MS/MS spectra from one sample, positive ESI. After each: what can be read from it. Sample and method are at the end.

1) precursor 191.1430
191.143		100 "C13H19O+ precursor"
173.133		69 "C13H17+ loss of H2O"
149.132		21 "C11H17+ loss of C2H2O"
149.096		17 "C10H13O+ loss of C3H6"
145.101		33 "C11H13+ loss of C2H6O"
135.080		41 "C9H11O+ loss of C4H8"
133.101		87 "C10H13+ loss of C3H6O"
131.086		47 "C10H11+ loss of C3H8O"
121.101		18 "C9H13+ loss of C4H6O"
121.028		23
119.085		23 "C9H11+ loss of C4H8O"
109.101		23 "C8H13+ loss of C5H6O"
107.085		25 "C8H11+ loss of C5H8O"
105.070		29 "C8H9+ loss of C5H10O"
97.028		43
95.085		17 "C7H11+ loss of C6H8O"
93.070		19 "C7H9+ loss of C6H10O"
69.070		17 "C5H9+"
Call: Ion formula C13H19O+; adduct and structure open. Elutes at 2.2 min.

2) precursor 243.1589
225.112		6
207.102		33
189.091		7
183.102		10 "C10H15O3+ loss of C3H8O"
179.107		16 "C11H15O2+ loss of C2H8O2"
165.091		6 "C10H13O2+ loss of C3H10O2"
161.096		13 "C11H13O+ loss of C2H10O3"
147.080		7 "C10H11O+ loss of C3H12O3"
129.055		5 "C6H9O3+"
125.096		8 "C8H13O+"
123.080		5 "C8H11O+"
119.085		5 "C9H11+"
109.065		5 "C7H9O+"
107.085		9 "C8H11+"
101.060		10 "C5H9O2+"
99.044		9 "C5H7O2+"
71.049		7 "C4H7O+"
59.050		100 "C3H7O+"
Call: Ion formula C13H23O4+; adduct and structure open. Elutes at 2.1 min.

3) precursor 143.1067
125.096		34 "C8H13O+ loss of H2O"
107.086		19 "C8H11+ loss of 2 H2O"
97.101		100 "C7H13+ loss of CH2O2"
88.023		23
84.960		14
83.086		61 "C6H11+ loss of C2H4O2"
83.049		5 "C5H7O+ loss of C3H8O"
81.070		16 "C6H9+ loss of C2H6O2"
79.054		11 "C6H7+ loss of C2H8O2"
79.018		56
71.049		6 "C4H7O+ loss of C4H8O"
70.013		10
69.070		14 "C5H9+ loss of C3H6O2"
69.034		9 "C4H5O+ loss of C4H10O"
67.055		9 "C5H7+ loss of C3H8O2"
56.965		5
55.055		97 "C4H7+ loss of C4H8O2"
55.018		8 "C3H3O+ loss of C5H12O"
Call: Ion formula C8H15O2+; adduct and structure open. Elutes at 2.0 min.

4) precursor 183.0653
183.065		8 "C9H11O4+ precursor"
165.091		2
155.070		33 "C8H11O3+ loss of CO"
151.076		6
140.047		26 "C7H8O3+•"
137.096		2
131.974		2
124.047		3
123.080		13
123.044		100 "C7H7O2+ loss of C2H4O2"
113.964		6
105.070		3
105.045		3
96.053		2
95.086		5 "C7H11+ loss of C2O4"
95.049		73 "C6H7O+ loss of C3H4O3"
67.055		4
Call: C9H11O4+; most likely C9H10O4 as [M+H]+. No structure assigned. Elutes at 2.0 min.
Candidates for C9H10O4 [M+H]+, with the chance of each: Syringaldehyde, COc1cc(C=O)cc(OC)c1O 0.29; 5-hydroxy-2,4-dimethoxybenzaldehyde, COc1cc(OC)c(C=O)cc1O 0.03; 4-hydroxy-2,5-dimethoxybenzaldehyde, COc1cc(C=O)c(OC)cc1O 0.03; something else 0.65

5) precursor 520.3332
503.307		4 "C22H47O12+ loss of NH3"
447.347		3
221.138		2 "C10H21O5+ (*CCOCCOCCOCCOCCO)"
177.112		16 "C8H17O4+ (*CCOCCOCCOCCO)"
133.086		61 "C6H13O3+ (*CCOCCOCCO)"
131.070		3 "C6H11O3+"
90.063		2
89.060		100 "C4H9O2+ (*CCOCCO)"
87.044		9 "C4H7O2+"
Call: Level 2: undecaethylene glycol | C22H46O12 | [M+NH4]+ | OCCOCCOCCOCCOCCOCCOCCOCCOCCOCCOCCO. Elutes at 2.0 min.

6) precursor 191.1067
191.107		33 "C12H15O2+ precursor"
173.096		8 "C12H13O+ loss of H2O"
163.112		100 "C11H15O+ loss of CO"
149.096		23 "C10H13O+ loss of C2H2O"
145.101		34 "C11H13+ loss of CH2O2"
135.117		40 "C10H15+ loss of C2O2"
133.101		11 "C10H13+ loss of C2H2O2"
131.086		38 "C10H11+ loss of C2H4O2"
121.101		8 "C9H13+ loss of C3H2O2"
119.086		19 "C9H11+ loss of C3H4O2"
107.086		15 "C8H11+ loss of C4H4O2"
105.070		7 "C8H9+ loss of C4H6O2"
97.028		13 "C5H5O2+ loss of C7H10"
95.086		6 "C7H11+ loss of C5H4O2"
93.070		17 "C7H9+ loss of C5H6O2"
91.054		7 "C7H7+"
79.054		12 "C6H7+"
67.055		8 "C5H7+"
Call: Ion formula C12H15O2+; adduct and structure open. Elutes at 2.0 min.

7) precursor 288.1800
253.143		42 "C14H21O4+ loss of H2O + NH3"
235.133		70 "C14H19O3+ loss of 2 H2O + NH3"
217.122		100 "C14H17O2+ loss of H9NO3"
211.133		26 "C12H19O3+ loss of C2H7NO2"
207.138		36 "C13H19O2+ loss of CH7NO3"
199.112		28 "C14H15O+ loss of H11NO4"
193.122		35 "C12H17O2+ loss of C2H9NO3"
189.127		24 "C13H17O+ loss of CH9NO4"
175.112		29 "C12H15O+"
147.117		34 "C11H15+"
139.075		23 "C8H11O2+"
133.101		21 "C10H13+"
121.065		68 "C8H9O+"
109.065		24 "C7H9O+"
99.044		20 "C5H7O2+"
97.065		22 "C6H9O+"
93.070		25 "C7H9+"
81.070		20 "C6H9+"
Call: C14H26NO5+; most likely C14H22O5 as [M+NH4]+. No structure assigned. Elutes at 2.1 min.

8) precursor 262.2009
227.164		100 "C13H23O3+ loss of H2O + NH3"
209.154		76 "C13H21O2+ loss of 2 H2O + NH3"
191.143		22 "C13H19O+ loss of H9NO3"
173.132		10 "C13H17+ loss of H11NO4"
169.122		13 "C10H17O2+ loss of C3H11NO2"
167.143		8 "C11H19O+ loss of C2H9NO3"
151.112		37 "C10H15O+"
149.132		12 "C11H17+"
133.101		9 "C10H13+"
127.112		90 "C8H15O+"
127.075		11 "C7H11O2+"
125.096		12 "C8H13O+"
123.080		21 "C8H11O+"
109.101		88 "C8H13+"
99.080		11 "C6H11O+"
99.044		11 "C5H7O2+"
85.065		7 "C5H9O+"
71.049		15 "C4H7O+"
Call: C13H28NO4+; most likely C13H24O4 as [M+NH4]+. No structure assigned. Elutes at 2.2 min.
Candidates for C13H24O4 [M+NH4]+, with the chance of each: CC(=O)CCC(O)C1(C)CCC(C(C)(C)O)O1 0.11; something else 0.89

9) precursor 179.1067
179.107		19 "C11H15O2+ precursor"
161.096		14 "C11H13O+ loss of H2O"
137.096		12 "C9H13O+ loss of C2H2O"
133.101		28 "C10H13+ loss of CH2O2"
120.089		5
119.086		100 "C9H11+ loss of C2H4O2"
117.070		6 "C9H9+ loss of C2H6O2"
109.101		2
107.086		2
105.070		6 "C8H9+ loss of C3H6O2"
91.054		19 "C7H7+ loss of C4H8O2"
89.060		2
85.029		3
79.054		2
73.029		23 "C3H5O2+"
70.065		7
67.055		3
Call: Ion formula C11H15O2+; adduct and structure open. Elutes at 2.0 min.

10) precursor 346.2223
293.175		34 "C17H25O4+ loss of 2 H2O + NH3"
283.153		85 "C15H23O5+ loss of C2H9NO"
265.143		66 "C15H21O4+ loss of C2H11NO2"
247.133		37 "C15H19O3+ loss of C2H13NO3"
211.076		53
187.145		32
186.168		39
185.165		31
183.102		58 "C10H15O3+"
165.092		30 "C10H13O2+"
137.060		32 "C8H9O2+"
125.060		33 "C7H9O2+"
109.065		36 "C7H9O+"
107.086		28 "C8H11+"
99.044		36 "C5H7O2+"
87.100		30
86.097		100
72.081		38
Call: Ion formula C17H32NO6+; adduct and structure open. Elutes at 2.1 min.

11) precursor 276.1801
241.143		21 "C13H21O4+ loss of H2O + NH3"
199.097		8 "C10H15O4+ loss of C3H11NO"
184.133		11 "C10H18NO2+ loss of C3H8O3"
181.086		18 "C10H13O3+ loss of C3H13NO2"
153.091		8
143.107		28 "C8H15O2+"
135.080		7 "C9H11O+"
125.096		84 "C8H13O+"
117.055		7 "C5H9O3+"
107.086		37 "C8H11+"
99.044		100 "C5H7O2+"
97.065		7 "C6H9O+"
95.086		9 "C7H11+"
93.070		7 "C7H9+"
83.049		8 "C5H7O+"
81.070		12 "C6H9+"
71.049		14 "C4H7O+"
59.050		40 "C3H7O+"
Call: C13H26NO5+; most likely C13H22O5 as [M+NH4]+. No structure assigned. Elutes at 2.1 min.

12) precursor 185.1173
185.117		18 "C10H17O3+ precursor"
167.107		26 "C10H15O2+ loss of H2O"
149.096		11 "C10H13O+ loss of 2 H2O"
139.112		41 "C9H15O+ loss of CH2O2"
126.055		10
125.096		8 "C8H13O+ loss of C2H4O2"
125.060		20 "C7H9O2+ loss of C3H8O"
123.117		31 "C9H15+ loss of CH2O3"
121.101		100 "C9H13+ loss of CH2O2 + H2O"
114.055		13
107.086		13 "C8H11+ loss of C2H6O3"
97.065		8 "C6H9O+ loss of C4H8O2"
95.086		13 "C7H11+ loss of C3H6O3"
93.070		9 "C7H9+ loss of C3H8O3"
85.029		23 "C4H5O2+"
84.960		28
81.070		34 "C6H9+"
71.049		38 "C4H7O+"
Call: Ion formula C10H17O3+; adduct and structure open. Elutes at 1.9 min.

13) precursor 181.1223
181.122		16 "C11H17O2+ precursor"
163.112		23 "C11H15O+ loss of H2O"
163.076		8
145.101		6 "C11H13+ loss of 2 H2O"
135.117		7 "C10H15+ loss of CH2O2"
135.081		8 "C9H11O+ loss of C2H6O"
125.060		17 "C7H9O2+ loss of C4H8"
122.104		5
121.101		100 "C9H13+ loss of C2H4O2"
119.086		7 "C9H11+ loss of C2H6O2"
107.086		9 "C8H11+ loss of C3H6O2"
99.044		6 "C5H7O2+ loss of C6H10"
97.065		5 "C6H9O+ loss of C5H8O"
95.049		6 "C6H7O+ loss of C5H10O"
93.070		11 "C7H9+ loss of C4H8O2"
83.049		7 "C5H7O+ loss of C6H10O"
81.070		6 "C6H9+"
79.054		5 "C6H7+"
Call: Ion formula C11H17O2+; adduct and structure open. Elutes at 2.0 min.

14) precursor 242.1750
242.175		11 "C13H24NO3+ precursor"
207.102		3
189.091		3
179.107		14 "C11H15O2+ loss of C2H9NO"
165.091		8 "C10H13O2+ loss of C3H11NO"
161.096		6 "C11H13O+ loss of C2H11NO2"
137.096		3
133.101		3
129.074		3
128.071		100 "C6H10NO2+"
119.086		10 "C9H11+"
110.060		3
Call: Best ion formula, uncertain: C13H24NO3+. Elutes at 2.0 min.

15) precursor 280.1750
246.142		5
245.138		82 "C12H21O5+ loss of H2O + NH3"
228.131		6
227.128		100 "C12H19O4+ loss of 2 H2O + NH3"
190.116		3
189.112		67 "C9H17O4+ loss of C3H9NO2"
171.102		15 "C9H15O3+"
153.091		5 "C9H13O2+"
143.107		4 "C8H15O2+"
135.080		6 "C9H11O+"
125.096		56 "C8H13O+"
107.085		10 "C8H11+"
97.101		38 "C7H13+"
86.097		4
83.086		10 "C6H11+"
81.070		3
67.055		4
55.055		6 "C4H7+"
Call: C12H26NO6+; most likely C12H22O6 as [M+NH4]+. No structure assigned. Elutes at 2.2 min.

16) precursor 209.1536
209.153		27 "C13H21O2+ precursor"
153.091		24 "C9H13O2+ loss of C4H8"
151.112		68 "C10H15O+ loss of C3H6O"
149.096		25 "C10H13O+ loss of C3H8O"
149.060		26
133.101		46 "C10H13+ loss of C3H8O2"
131.085		32 "C10H11+ loss of C3H10O2"
127.075		22 "C7H11O2+ loss of C6H10"
125.096		40 "C8H13O+ loss of C5H8O"
123.080		100 "C8H11O+ loss of C5H10O"
121.101		23 "C9H13+ loss of C4H8O2"
121.065		28 "C8H9O+ loss of C5H12O"
109.101		24 "C8H13+"
107.086		32 "C8H11+"
99.080		58 "C6H11O+"
99.044		43 "C5H7O2+"
93.070		40 "C7H9+"
71.049		45 "C4H7O+"
Call: Ion formula C13H21O2+; adduct and structure open. Elutes at 2.1 min.

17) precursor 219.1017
219.102		100 "C13H15O3+ precursor"
201.091		39 "C13H13O2+ loss of H2O"
197.012		8
191.107		10 "C12H15O2+ loss of CO"
189.091		98 "C12H13O2+ loss of CH2O"
186.067		10 "C12H10O2+•"
184.073		11
183.138		10
175.075		11 "C11H11O2+ loss of C2H4O"
174.068		38 "C11H10O2+•"
169.065		11 "C12H9O+ loss of CH6O2"
159.080		29 "C11H11O+ loss of C2H4O2"
157.065		13 "C11H9O+ loss of C2H6O2"
141.070		14 "C11H9+ loss of C2H6O3"
131.086		24 "C10H11+ loss of C3H4O3"
129.070		12 "C10H9+ loss of C3H6O3"
95.086		13 "C7H11+"
87.044		63 "C4H7O2+"
Call: Ion formula C13H15O3+; adduct and structure open. Elutes at 2.2 min.

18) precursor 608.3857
447.346		2
221.139		2 "C10H21O5+"
177.112		16 "C8H17O4+"
175.097		2
133.086		58 "C6H13O3+"
131.070		4
107.070		2
89.060		100 "C4H9O2+"
87.044		13 "C4H7O2+"
73.065		2 "C4H9O+"
Call: Level 3: C26H54O14 | [M+NH4]+ | HO-PEG13-OH or isomer | O(CCO)CCOCCOCCOCCOCCOCCOCCOCCOCCOCCOCCOCCO. Elutes at 2.1 min.

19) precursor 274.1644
274.165		45 "C13H24NO5+ precursor"
228.159		57 "C12H22NO3+ loss of CH2O2"
215.128		11 "C11H19O4+ loss of C2H5NO"
214.144		56 "C11H20NO3+ loss of C2H4O2"
203.128		16 "C10H19O4+ loss of C3H5NO"
201.149		12 "C11H21O3+ loss of C2H3NO2"
196.133		100 "C11H18NO2+ loss of C2H6O3"
187.133		90 "C10H19O3+ loss of C3H5NO2"
169.122		14 "C10H17O2+"
153.091		12 "C9H13O2+"
133.101		23 "C10H13+"
125.096		24 "C8H13O+"
123.117		48 "C9H15+"
107.085		13 "C8H11+"
97.101		14 "C7H13+"
83.086		10 "C6H11+"
81.070		20 "C6H9+"
74.024		65 "C2H4NO2+"
Call: C13H24NO5+; most likely C13H23NO5 as [M+H]+. No structure assigned. Elutes at 2.1 min.

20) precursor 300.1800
283.175		38
195.101		8 "C11H15O3+"
191.070		11
177.112		16 "C8H17O4+"
155.106		10 "C9H15O2+"
153.091		7 "C9H13O2+"
133.086		56 "C6H13O3+"
127.112		11 "C8H15O+"
123.080		8 "C8H11O+"
109.101		8 "C8H13+"
109.065		9 "C7H9O+"
107.085		7 "C8H11+"
99.044		18 "C5H7O2+"
97.065		8 "C6H9O+"
95.049		10 "C6H7O+"
89.060		100 "C4H9O2+"
87.044		8 "C4H7O2+"
71.049		10 "C4H7O+"
Call: C15H26NO5+; most likely C15H22O5 as [M+NH4]+. No structure assigned. Elutes at 2.1 min.

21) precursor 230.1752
230.175		100 "C12H24NO3+ precursor"
212.165		60 "C12H22NO2+ loss of H2O"
198.149		69 "C11H20NO2+ loss of CH4O"
195.102		12
180.138		47 "C11H18NO+ loss of CH6O2"
167.107		13 "C10H15O2+ loss of C2H9NO"
162.128		10 "C11H16N+ loss of CH8O3"
149.096		19 "C10H13O+ loss of C2H11NO2"
135.117		15 "C10H15+ loss of C2H9NO3"
125.096		14 "C8H13O+"
121.101		18 "C9H13+"
107.086		17 "C8H11+"
99.044		13 "C5H7O2+"
98.060		12 "C5H8NO+"
95.086		13 "C7H11+"
93.070		12 "C7H9+"
81.070		15 "C6H9+"
70.065		11 "C4H8N+"
Call: Ion formula C12H24NO3+; adduct and structure open. Elutes at 2.1 min.

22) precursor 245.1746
209.154		100 "C13H21O2+ loss of 2 H2O"
191.143		36 "C13H19O+ loss of 3 H2O"
173.133		31 "C13H17+ loss of H8O4"
163.148		30 "C12H19+ loss of CH6O4"
151.112		60 "C10H15O+ loss of C3H10O3"
133.101		38 "C10H13+"
127.112		37 "C8H15O+"
125.096		28 "C8H13O+"
123.080		78 "C8H11O+"
121.101		44 "C9H13+"
109.101		62 "C8H13+"
107.085		30 "C8H11+"
99.080		36 "C6H11O+"
99.044		29 "C5H7O2+"
93.070		27 "C7H9+"
86.096		24
71.049		42 "C4H7O+"
59.050		52 "C3H7O+"
Call: Level 4: C13H24O4 | [M+H]+. Elutes at 2.1 min.

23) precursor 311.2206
211.169		19 "C13H23O2+"
193.159		26 "C13H21O+"
189.127		17
175.148		19 "C13H19+"
155.107		21 "C9H15O2+"
137.060		19 "C8H9O2+"
133.086		42
127.112		27 "C8H15O+"
127.075		18 "C7H11O2+"
125.096		67 "C8H13O+"
123.081		24 "C8H11O+"
109.101		18 "C8H13+"
107.086		38 "C8H11+"
99.044		37 "C5H7O2+"
93.070		19 "C7H9+"
89.060		100
73.029		84 "C3H5O2+"
71.049		23 "C4H7O+"
Call: Ion formula C18H31O4+; adduct and structure open. Elutes at 2.2 min.

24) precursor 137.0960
137.096		100 "C9H13O+ precursor"
135.080		1
128.951		1
123.076		1
122.073		22 "C8H10O+•"
121.065		2 "C8H9O+ loss of CH4"
119.086		7 "C9H11+ loss of H2O"
109.101		19 "C8H13+ loss of CO"
109.065		1 "C7H9O+ loss of C2H4"
107.049		1 "C7H7O+ loss of C2H6"
95.086		7 "C7H11+ loss of C2H2O"
95.049		1 "C6H7O+ loss of C3H6"
93.070		5 "C7H9+ loss of C2H4O"
91.054		5 "C7H7+ loss of C2H6O"
81.070		4 "C6H9+ loss of C3H4O"
79.054		1 "C6H7+ loss of C3H6O"
67.055		9 "C5H7+ loss of C4H6O"
56.965		3
Call: Ion formula C9H13O+; adduct and structure open. Elutes at 2.2 min.

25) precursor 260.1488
243.123		60 "C12H19O5+ loss of NH3"
225.112		26 "C12H17O4+ loss of H2O + NH3"
207.136		12
207.102		100 "C12H15O3+ loss of 2 H2O + NH3"
189.091		11 "C12H13O2+ loss of H9NO3"
183.102		55 "C10H15O3+ loss of C2H7NO2"
179.107		30 "C11H15O2+ loss of CH7NO3"
165.091		14 "C10H13O2+ loss of C2H9NO3"
161.096		15 "C11H13O+ loss of CH9NO4"
147.080		11 "C10H11O+"
143.107		44 "C8H15O2+"
129.055		9 "C6H9O3+"
125.096		19 "C8H13O+"
123.080		11 "C8H11O+"
119.085		9 "C9H11+"
107.086		7 "C8H11+"
101.060		8 "C5H9O2+"
99.044		13 "C5H7O2+"
Call: C12H22NO5+; most likely C12H18O5 as [M+NH4]+. No structure assigned. Elutes at 2.1 min.

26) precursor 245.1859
245.186		7 "C12H25N2O3+ precursor"
229.107		5
209.154		7
185.165		4 "C10H21N2O+ loss of C2H4O2"
183.102		4
169.086		10
151.112		6 "C10H15O+ loss of C2H10N2O2"
149.096		4
146.118		67 "C7H16NO2+ loss of C5H9NO"
133.101		5 "C10H13+"
127.112		4 "C8H15O+"
123.080		12 "C8H11O+"
121.101		6 "C9H13+"
119.086		4 "C9H11+"
109.101		5 "C8H13+"
86.097		43 "C5H12N+"
72.081		100 "C4H10N+"
55.055		5 "C4H7+"
Call: C12H25N2O3+; most likely C12H24N2O3 as [M+H]+. No structure assigned. Elutes at 2.0 min.
Candidates for C12H24N2O3 [M+H]+, with the chance of each: COC(=O)C(CC(C)C)NC(=O)C(N)C(C)C 0.17; something else 0.83

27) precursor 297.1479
280.141		11
279.137		100 "C19H19O2+ loss of H2O"
261.127		45 "C19H17O+ loss of 2 H2O"
251.143		12 "C18H19O+ loss of CH2O2"
251.106		14 "C17H15O2+ loss of C2H6O"
238.096		11
237.091		95 "C16H13O2+ loss of C3H8O"
223.111		21 "C16H15O+ loss of C3H6O2"
223.076		35 "C15H11O2+ loss of C4H10O"
219.081		11 "C16H11O+ loss of C3H10O2"
211.075		41 "C14H11O2+ loss of C5H10O"
199.075		18 "C13H11O2+ loss of C6H10O"
133.065		54 "C9H9O+"
132.057		11 "C9H8O+•"
131.049		21 "C9H7O+"
107.049		23 "C7H7O+"
99.080		11 "C6H11O+"
87.044		12 "C4H7O2+"
Call: Ion formula C19H21O3+; adduct and structure open. Elutes at 2.1 min.

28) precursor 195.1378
195.138		6 "C12H19O2+ precursor"
177.127		8 "C12H17O+ loss of H2O"
163.076		5
149.133		5 "C11H17+ loss of CH2O2"
149.096		5 "C10H13O+ loss of C2H6O"
135.117		100 "C10H15+ loss of C2H4O2"
135.081		5 "C9H11O+ loss of C3H8O"
135.044		5
133.101		11 "C10H13+ loss of C2H6O2"
133.086		14
125.060		5 "C7H9O2+ loss of C5H10"
107.086		9 "C8H11+ loss of C4H8O2"
107.049		7 "C7H7O+ loss of C5H12O"
93.070		15 "C7H9+"
89.060		66
81.070		4 "C6H9+"
79.054		11 "C6H7+"
73.029		5 "C3H5O2+"
Call: Ion formula C12H19O2+; adduct and structure open. Elutes at 2.0 min.

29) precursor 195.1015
195.102		73 "C11H15O3+ precursor"
180.078		9
177.055		22
167.070		55 "C9H11O3+ loss of C2H4"
163.075		61 "C10H11O2+ loss of CH4O"
154.062		7
145.028		14
135.080		38 "C9H11O+ loss of C2H4O2"
135.044		5 "C8H7O2+ loss of C3H8O"
133.086		13
125.060		4 "C7H9O2+ loss of C4H6O"
107.049		100 "C7H7O+ loss of C4H8O2"
105.070		8 "C8H9+ loss of C3H6O3"
103.054		5 "C8H7+ loss of C3H8O3"
95.049		5 "C6H7O+"
89.060		62
79.054		6 "C6H7+"
73.029		5 "C3H5O2+"
Call: Ion formula C11H15O3+; adduct and structure open. Elutes at 2.1 min.

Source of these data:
Source given for the study: environmental samples
Acquired on: Q Exactive
Preparation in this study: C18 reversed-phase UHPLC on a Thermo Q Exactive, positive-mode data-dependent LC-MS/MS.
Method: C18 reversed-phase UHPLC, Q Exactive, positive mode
Study: EMP 500 Metabolomics
Tags: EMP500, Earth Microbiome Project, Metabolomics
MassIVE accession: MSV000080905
